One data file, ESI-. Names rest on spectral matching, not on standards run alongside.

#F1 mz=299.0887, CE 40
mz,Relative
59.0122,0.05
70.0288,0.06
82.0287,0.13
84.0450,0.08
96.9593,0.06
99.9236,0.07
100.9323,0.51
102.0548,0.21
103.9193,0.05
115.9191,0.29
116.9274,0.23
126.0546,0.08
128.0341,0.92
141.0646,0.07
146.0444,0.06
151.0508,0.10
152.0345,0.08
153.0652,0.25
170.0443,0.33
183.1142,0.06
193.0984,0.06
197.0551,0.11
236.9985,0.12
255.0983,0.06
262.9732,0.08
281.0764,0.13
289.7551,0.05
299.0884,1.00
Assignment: Ion formula C12H15N2O7-; adduct and structure open. Estimated probability 0.96. Retention 1.6 min.
Peak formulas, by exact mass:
59.0122 C2H3O2-
70.0288 C3H4NO-
82.0287 C4H4NO-
84.0450 C4H6NO-
102.0548 C4H8NO2-
126.0546 C6H8NO2-
128.0341 C5H6NO3-
141.0646 C6H9N2O2-
146.0444 C5H8NO4-
151.0508 C7H7N2O2-
152.0345 C7H6NO3-
153.0652 C7H9N2O2-
170.0443 C7H8NO4-
197.0551 C8H9N2O4-
255.0983 C11H15N2O5- loss of CO2
281.0764 C12H13N2O6- loss of H2O
299.0884 C12H15N2O7- (precursor)

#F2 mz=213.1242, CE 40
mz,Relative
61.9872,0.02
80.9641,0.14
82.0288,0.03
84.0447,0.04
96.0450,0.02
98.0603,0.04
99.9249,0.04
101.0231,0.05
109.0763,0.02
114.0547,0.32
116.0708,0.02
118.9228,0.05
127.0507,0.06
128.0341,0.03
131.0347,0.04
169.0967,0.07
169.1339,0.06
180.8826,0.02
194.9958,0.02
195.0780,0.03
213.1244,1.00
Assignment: Ion formula C10H17N2O3-; adduct and structure open. Class: Carboxylic acids and derivatives. Estimated probability 1.00. Retention 1.6 min.
Peak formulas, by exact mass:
82.0288 C4H4NO-
84.0447 C4H6NO-
96.0450 C5H6NO-
98.0603 C5H8NO-
101.0231 C4H5O3-
109.0763 C6H9N2-
114.0547 C5H8NO2- loss of C5H9NO
116.0708 C5H10NO2- loss of C5H7NO
127.0507 C5H7N2O2- loss of C5H10O
128.0341 C5H6NO3- loss of C5H11N
169.0967 C8H13N2O2- loss of C2H4O
169.1339 C9H17N2O- loss of CO2
213.1244 C10H17N2O3- (precursor)

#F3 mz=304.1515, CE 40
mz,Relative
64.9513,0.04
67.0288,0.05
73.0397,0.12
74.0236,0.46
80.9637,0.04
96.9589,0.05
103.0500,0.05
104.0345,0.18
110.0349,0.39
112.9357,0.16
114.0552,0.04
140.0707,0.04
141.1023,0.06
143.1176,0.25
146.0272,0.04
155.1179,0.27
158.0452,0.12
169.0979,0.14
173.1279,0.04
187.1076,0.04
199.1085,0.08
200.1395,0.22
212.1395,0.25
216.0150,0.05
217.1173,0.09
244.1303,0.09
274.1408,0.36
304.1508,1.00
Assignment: Ion formula C12H22N3O6-; adduct and structure open. This ion alone may not settle the call. Estimated probability 0.92. Retention 1.6 min.
Peak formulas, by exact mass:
67.0288 C3H3N2-
73.0397 C2H5N2O-
74.0236 C2H4NO2-
103.0500 C3H7N2O2-
104.0345 C3H6NO3-
110.0349 C4H4N3O-
114.0552 C5H8NO2-
140.0707 C7H10NO2-
141.1023 C7H13N2O-
143.1176 C7H15N2O-
155.1179 C8H15N2O-
158.0452 C6H8NO4-
169.0979 C8H13N2O2-
173.1279 C8H17N2O2-
187.1076 C8H15N2O3-
199.1085 C9H15N2O3-
200.1395 C9H18N3O2-
212.1395 C10H18N3O2- loss of C2H4O4
217.1173 C9H17N2O4- loss of C3H5NO2
274.1408 C11H20N3O5- loss of CH2O
304.1508 C12H22N3O6- (precursor)

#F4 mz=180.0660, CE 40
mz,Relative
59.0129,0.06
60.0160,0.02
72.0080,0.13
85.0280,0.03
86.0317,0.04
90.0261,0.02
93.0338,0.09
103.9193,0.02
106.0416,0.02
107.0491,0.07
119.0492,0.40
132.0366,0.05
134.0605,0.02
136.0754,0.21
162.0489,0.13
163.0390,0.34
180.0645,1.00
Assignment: C9H11NO3, [M-H]-: Tyrosine or an isomer (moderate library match). NC(Cc1ccc(O)cc1)C(=O)O The spectrum does not separate it from 3-Hydroxyphenylalanine (NC(Cc1cccc(O)c1)C(=O)O). Compound class: Carboxylic acids and derivatives. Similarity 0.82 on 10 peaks. Retention 1.6 min.
Peak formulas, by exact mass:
59.0129 C2H3O2-
72.0080 C2H2NO2-
93.0338 C6H5O- loss of C3H5NO2
107.0491 C7H7O- loss of C2H3NO2
119.0492 C8H7O- loss of CH3NO2
134.0605 C8H8NO- loss of CH2O2
136.0754 C8H10NO- loss of CO2
163.0390 C9H7O3- loss of NH3
180.0645 C9H10NO3- (precursor)

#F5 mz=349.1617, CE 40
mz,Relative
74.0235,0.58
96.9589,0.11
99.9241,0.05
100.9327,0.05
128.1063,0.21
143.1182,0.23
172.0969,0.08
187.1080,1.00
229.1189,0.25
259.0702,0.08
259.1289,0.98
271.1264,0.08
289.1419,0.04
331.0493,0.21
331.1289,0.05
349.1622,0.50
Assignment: C14H25N2O8-; most likely C14H26N2O8 as [M-H]-. No structure assigned. Class: Carboxylic acids and derivatives. Estimated probability 0.99. Retention 1.6 min.
Peak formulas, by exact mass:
74.0235 C2H4NO2-
128.1063 C7H14NO-
143.1182 C7H15N2O-
172.0969 C8H14NO3-
187.1080 C8H15N2O3-
229.1189 C10H17N2O4-
259.1289 C11H19N2O5- loss of C3H6O3
271.1264 C12H19N2O5- loss of C2H6O3
349.1622 C14H25N2O8- (precursor)

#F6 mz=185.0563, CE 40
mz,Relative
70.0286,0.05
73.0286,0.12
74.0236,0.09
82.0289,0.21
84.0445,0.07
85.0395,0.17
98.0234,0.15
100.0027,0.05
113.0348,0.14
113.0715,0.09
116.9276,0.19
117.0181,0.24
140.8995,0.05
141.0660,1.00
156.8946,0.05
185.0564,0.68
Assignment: Ion formula C7H9N2O4-; adduct and structure open. Class: Carboxylic acids and derivatives. May be an in-source fragment. Estimated probability 1.00. Retention 1.6 min.
Peak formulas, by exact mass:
70.0286 C3H4NO-
73.0286 C3H5O2-
74.0236 C2H4NO2-
82.0289 C4H4NO-
84.0445 C4H6NO-
85.0395 C3H5N2O-
98.0234 C4H4NO2- loss of C3H5NO2
100.0027 C3H2NO3- loss of C4H7NO
113.0348 C4H5N2O2- loss of C3H4O2
113.0715 C5H9N2O- loss of C2O3
117.0181 C4H5O4- loss of C3H4N2
141.0660 C6H9N2O2- loss of CO2
185.0564 C7H9N2O4- (precursor)

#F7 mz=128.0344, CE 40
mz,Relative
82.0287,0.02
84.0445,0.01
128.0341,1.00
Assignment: Ion formula C5H6NO3-; adduct and structure open. Estimated probability 1.00. Retention 1.6 min.
Peak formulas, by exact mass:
82.0287 C4H4NO- loss of CH2O2
84.0445 C4H6NO- loss of CO2
128.0341 C5H6NO3- (precursor)

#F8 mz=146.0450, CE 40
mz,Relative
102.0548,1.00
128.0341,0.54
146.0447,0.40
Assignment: Ion formula C5H8NO4-; adduct and structure open. Estimated probability 1.00. Retention 1.6 min.
Peak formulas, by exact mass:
102.0548 C4H8NO2- loss of CO2
128.0341 C5H6NO3- loss of H2O
146.0447 C5H8NO4- (precursor)

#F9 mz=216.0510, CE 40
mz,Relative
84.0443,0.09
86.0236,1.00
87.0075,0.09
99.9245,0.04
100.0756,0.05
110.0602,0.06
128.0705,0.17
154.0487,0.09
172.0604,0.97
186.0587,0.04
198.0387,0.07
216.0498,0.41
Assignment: C8H10NO6-; most likely C8H11NO6 as [M-H]-. No structure assigned. Class: Carboxylic acids and derivatives. Estimated probability 0.98. Retention 1.6 min.
Ranked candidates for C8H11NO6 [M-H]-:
2-(2-oxopropanoylamino)pentanedioic acid, CC(=O)C(=O)NC(CCC(=O)O)C(=O)O 0.34
O=C(O)CCCNC(=O)C(=O)CC(=O)O (in silico) 0.13
other 0.53
Peak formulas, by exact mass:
84.0443 C4H6NO-
86.0236 C3H4NO2-
87.0075 C3H3O3-
100.0756 C5H10NO-
110.0602 C6H8NO-
128.0705 C6H10NO2- loss of C2O4
154.0487 C7H8NO3- loss of CH2O3
172.0604 C7H10NO4- loss of CO2
198.0387 C8H8NO5- loss of H2O
216.0498 C8H10NO6- (precursor)

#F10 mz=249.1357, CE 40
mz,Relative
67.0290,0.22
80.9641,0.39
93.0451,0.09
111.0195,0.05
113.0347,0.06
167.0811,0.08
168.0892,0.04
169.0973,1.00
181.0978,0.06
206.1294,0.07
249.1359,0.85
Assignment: No annotation. Retention 1.6 min.

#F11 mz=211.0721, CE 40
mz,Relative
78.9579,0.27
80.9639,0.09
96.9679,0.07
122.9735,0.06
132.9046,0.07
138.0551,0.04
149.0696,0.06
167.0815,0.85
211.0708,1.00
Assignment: Ion formula C9H11N2O4-; adduct and structure open. This ion alone may not settle the call. Estimated probability 0.97. Retention 1.6 min.
Peak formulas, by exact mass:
138.0551 C7H8NO2- loss of C2H3NO2
149.0696 C8H9N2O- loss of CH2O3
167.0815 C8H11N2O2- loss of CO2
211.0708 C9H11N2O4- (precursor)

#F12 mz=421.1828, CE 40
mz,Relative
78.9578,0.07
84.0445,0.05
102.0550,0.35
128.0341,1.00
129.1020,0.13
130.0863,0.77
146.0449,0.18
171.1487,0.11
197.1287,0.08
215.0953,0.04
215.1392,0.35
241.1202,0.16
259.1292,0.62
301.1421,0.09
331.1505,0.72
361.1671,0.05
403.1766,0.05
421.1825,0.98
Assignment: C17H29N2O10-; most likely C17H30N2O10 as [M-H]-. No structure assigned. Class: Carboxylic acids and derivatives. Estimated probability 0.95. Retention 1.6 min.
Ranked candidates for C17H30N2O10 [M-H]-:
N-Fructosyl isoleucylglutamate, CCC(C)C(NCC1(O)OCC(O)C(O)C1O)C(=O)NC(CCC(=O)O)C(=O)O 0.09
CC(C)CC(NCC(=O)C(O)C(O)C(O)CO)C(=O)NC(CCC(=O)O)C(=O)O (in silico) 0.06
CCC(C)C(NCC(=O)C(O)C(O)C(O)CO)C(=O)NC(CCC(=O)O)C(=O)O (in silico) 0.04
CCC(C)C(NC1(CO)OCC(O)C(O)C1O)C(=O)NC(CCC(=O)O)C(=O)O 0.04
other 0.77
Peak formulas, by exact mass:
84.0445 C4H6NO-
102.0550 C4H8NO2-
128.0341 C5H6NO3-
129.1020 C6H13N2O-
130.0863 C6H12NO2-
146.0449 C5H8NO4-
171.1487 C9H19N2O-
197.1287 C10H17N2O2-
215.1392 C10H19N2O3-
241.1202 C16H17O2-
259.1292 C11H19N2O5-
331.1505 C14H23N2O7- loss of C3H6O3
421.1825 C17H29N2O10- (precursor)

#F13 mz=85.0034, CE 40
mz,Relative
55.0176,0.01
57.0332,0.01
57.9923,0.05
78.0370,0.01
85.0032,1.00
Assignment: C2HN2O2-; most likely C2H2N2O2 as [M-H]-. No structure assigned. Estimated probability 0.99. Retention 1.6 min.
Ranked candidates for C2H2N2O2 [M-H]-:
1-cyano-N-hydroxyformamide, N#CC(=O)NO 0.15
1,2,4-oxadiazol-3-one, O=c1nco[nH]1 0.06
1,2,5-oxadiazol-3-one, Oc1cnon1 (in silico) 0.03
other 0.76
Peak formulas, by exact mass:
57.9923 CNO2- loss of HCN
85.0032 C2HN2O2- (precursor)

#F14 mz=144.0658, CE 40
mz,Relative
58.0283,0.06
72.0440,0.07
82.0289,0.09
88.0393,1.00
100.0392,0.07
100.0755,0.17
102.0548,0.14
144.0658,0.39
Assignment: Best ion formula, uncertain: C6H10NO3-. Estimated probability 0.73. Retention 1.6 min.
Peak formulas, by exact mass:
58.0283 C2H4NO- loss of C4H6O2
72.0440 C3H6NO- loss of C3H4O2
82.0289 C4H4NO- loss of C2H6O2
88.0393 C3H6NO2- loss of C3H4O
100.0392 C4H6NO2- loss of C2H4O
100.0755 C5H10NO- loss of CO2
102.0548 C4H8NO2- loss of C2H2O
144.0658 C6H10NO3- (precursor)

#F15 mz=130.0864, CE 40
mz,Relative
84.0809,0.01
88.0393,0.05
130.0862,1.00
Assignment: Ion formula C6H12NO2-; adduct and structure open. Class: Carboxylic acids and derivatives. Estimated probability 1.00. Retention 1.6 min.
Peak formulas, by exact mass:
84.0809 C5H10N- loss of CH2O2
88.0393 C3H6NO2- loss of C3H6
130.0862 C6H12NO2- (precursor)

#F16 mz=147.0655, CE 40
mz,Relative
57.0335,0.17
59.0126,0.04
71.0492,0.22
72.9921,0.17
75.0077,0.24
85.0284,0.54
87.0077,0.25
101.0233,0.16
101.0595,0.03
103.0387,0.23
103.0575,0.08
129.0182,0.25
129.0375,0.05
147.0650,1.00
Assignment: Ion formula C6H11O4-; adduct and structure open. Estimated probability 0.90. Retention 1.6 min.
Peak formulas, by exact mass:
57.0335 C3H5O- loss of C3H6O3
59.0126 C2H3O2- loss of C4H8O2
71.0492 C4H7O- loss of C2H4O3
72.9921 C2HO3- loss of C4H10O
75.0077 C2H3O3- loss of C4H8O
85.0284 C4H5O2- loss of C2H6O2
87.0077 C3H3O3- loss of C3H8O
101.0233 C4H5O3- loss of C2H6O
101.0595 C5H9O2- loss of CH2O2
103.0387 C4H7O3- loss of C2H4O
147.0650 C6H11O4- (precursor)

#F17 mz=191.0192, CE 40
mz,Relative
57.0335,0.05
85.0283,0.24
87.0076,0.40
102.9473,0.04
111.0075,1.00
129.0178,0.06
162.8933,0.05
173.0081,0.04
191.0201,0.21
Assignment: Putatively Citric acid (C6H8O7, [M-H]-): O=C(O)CC(O)(CC(=O)O)C(=O)O. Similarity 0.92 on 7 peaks. Retention 1.6 min.
Peak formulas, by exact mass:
57.0335 C3H5O-
85.0283 C4H5O2-
87.0076 C3H3O3-
111.0075 C5H3O3- loss of CH4O4
129.0178 C5H5O4- loss of CH2O3
173.0081 C6H5O6- loss of H2O
191.0201 C6H7O7- (precursor)

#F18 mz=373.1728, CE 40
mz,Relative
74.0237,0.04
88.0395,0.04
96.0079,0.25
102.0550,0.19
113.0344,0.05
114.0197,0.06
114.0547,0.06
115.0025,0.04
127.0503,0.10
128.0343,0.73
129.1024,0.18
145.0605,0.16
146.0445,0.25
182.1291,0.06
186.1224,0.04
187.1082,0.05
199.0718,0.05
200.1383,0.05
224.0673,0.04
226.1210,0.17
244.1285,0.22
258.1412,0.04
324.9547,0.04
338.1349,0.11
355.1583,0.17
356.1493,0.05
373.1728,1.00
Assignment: Ion formula C15H25N4O7-; adduct and structure open. Class: Polypeptides. Estimated probability 0.99. Retention 1.6 min.
Peak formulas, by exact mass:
74.0237 C2H4NO2-
88.0395 C3H6NO2-
96.0079 C4H2NO2-
102.0550 C4H8NO2-
113.0344 C4H5N2O2-
114.0197 C4H4NO3-
114.0547 C5H8NO2-
115.0025 C4H3O4-
127.0503 C5H7N2O2-
128.0343 C5H6NO3-
129.1024 C6H13N2O-
145.0605 C5H9N2O3-
146.0445 C5H8NO4-
182.1291 C9H16N3O-
186.1224 C8H16N3O2-
187.1082 C8H15N2O3-
199.0718 C8H11N2O4-
200.1383 C9H18N3O2-
244.1285 C10H18N3O4-
338.1349 C15H20N3O6- loss of H2O + NH3
355.1583 C15H23N4O6- loss of H2O
373.1728 C15H25N4O7- (precursor)

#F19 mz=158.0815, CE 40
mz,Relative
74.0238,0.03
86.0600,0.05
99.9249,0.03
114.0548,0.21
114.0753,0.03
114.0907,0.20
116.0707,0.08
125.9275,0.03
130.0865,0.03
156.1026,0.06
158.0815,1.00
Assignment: Ion formula C7H12NO3-; adduct and structure open. Estimated probability 1.00. Retention 1.6 min.
Peak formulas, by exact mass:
74.0238 C2H4NO2- loss of C5H8O
86.0600 C4H8NO- loss of C3H4O2
114.0548 C5H8NO2- loss of C2H4O
114.0907 C6H12NO- loss of CO2
116.0707 C5H10NO2- loss of C2H2O
130.0865 C6H12NO2- loss of CO
158.0815 C7H12NO3- (precursor)

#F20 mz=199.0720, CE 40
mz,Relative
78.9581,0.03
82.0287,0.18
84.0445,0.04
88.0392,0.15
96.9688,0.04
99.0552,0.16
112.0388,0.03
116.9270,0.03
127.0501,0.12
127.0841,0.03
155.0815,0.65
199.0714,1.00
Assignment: Ion formula C8H11N2O4-; adduct and structure open. Class: Carboxylic acids and derivatives. Estimated probability 1.00. Retention 1.6 min.
Peak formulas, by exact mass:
82.0287 C4H4NO-
84.0445 C4H6NO-
88.0392 C3H6NO2-
99.0552 C4H7N2O-
112.0388 C5H6NO2- loss of C3H5NO2
127.0501 C5H7N2O2- loss of C3H4O2
155.0815 C7H11N2O2- loss of CO2
199.0714 C8H11N2O4- (precursor)

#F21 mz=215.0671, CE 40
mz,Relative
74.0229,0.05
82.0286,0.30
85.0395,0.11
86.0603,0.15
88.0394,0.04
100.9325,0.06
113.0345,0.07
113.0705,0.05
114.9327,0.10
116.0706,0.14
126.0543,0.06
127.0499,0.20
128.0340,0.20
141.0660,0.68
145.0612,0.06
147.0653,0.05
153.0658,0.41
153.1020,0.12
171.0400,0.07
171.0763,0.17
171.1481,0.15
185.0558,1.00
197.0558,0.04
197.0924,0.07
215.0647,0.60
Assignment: Ion formula C8H11N2O5-; adduct and structure open. Estimated probability 1.00. Retention 1.6 min.
Peak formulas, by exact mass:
74.0229 C2H4NO2-
82.0286 C4H4NO-
85.0395 C3H5N2O-
86.0603 C4H8NO-
88.0394 C3H6NO2-
113.0345 C4H5N2O2-
113.0705 C5H9N2O-
116.0706 C5H10NO2- loss of C3HNO3
126.0543 C6H8NO2- loss of C2H3NO3
127.0499 C5H7N2O2- loss of C3H4O3
128.0340 C5H6NO3- loss of C3H5NO2
141.0660 C6H9N2O2- loss of C2H2O3
145.0612 C5H9N2O3- loss of C3H2O2
147.0653 C6H11O4- loss of C2N2O
153.0658 C7H9N2O2- loss of CH2O3
171.0400 C6H7N2O4- loss of C2H4O
171.0763 C7H11N2O3- loss of CO2
185.0558 C7H9N2O4- loss of CH2O
197.0558 C8H9N2O4- loss of H2O
215.0647 C8H11N2O5- (precursor)

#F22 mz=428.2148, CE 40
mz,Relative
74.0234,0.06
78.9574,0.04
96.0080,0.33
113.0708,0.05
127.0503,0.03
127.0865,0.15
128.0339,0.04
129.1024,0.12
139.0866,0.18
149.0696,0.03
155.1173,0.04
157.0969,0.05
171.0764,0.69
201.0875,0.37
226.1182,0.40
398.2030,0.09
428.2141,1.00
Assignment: Ion formula C18H30N5O7-; adduct and structure open. Class: Polypeptides. Estimated probability 1.00. Retention 1.6 min.
Peak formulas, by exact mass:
74.0234 C2H4NO2-
96.0080 C4H2NO2-
113.0708 C5H9N2O-
127.0503 C5H7N2O2-
127.0865 C6H11N2O-
128.0339 C5H6NO3-
129.1024 C6H13N2O-
139.0866 C7H11N2O-
155.1173 C8H15N2O-
157.0969 C7H13N2O2-
171.0764 C7H11N2O3-
201.0875 C8H13N2O4-
226.1182 C10H16N3O3-
398.2030 C17H28N5O6- loss of CH2O
428.2141 C18H30N5O7- (precursor)
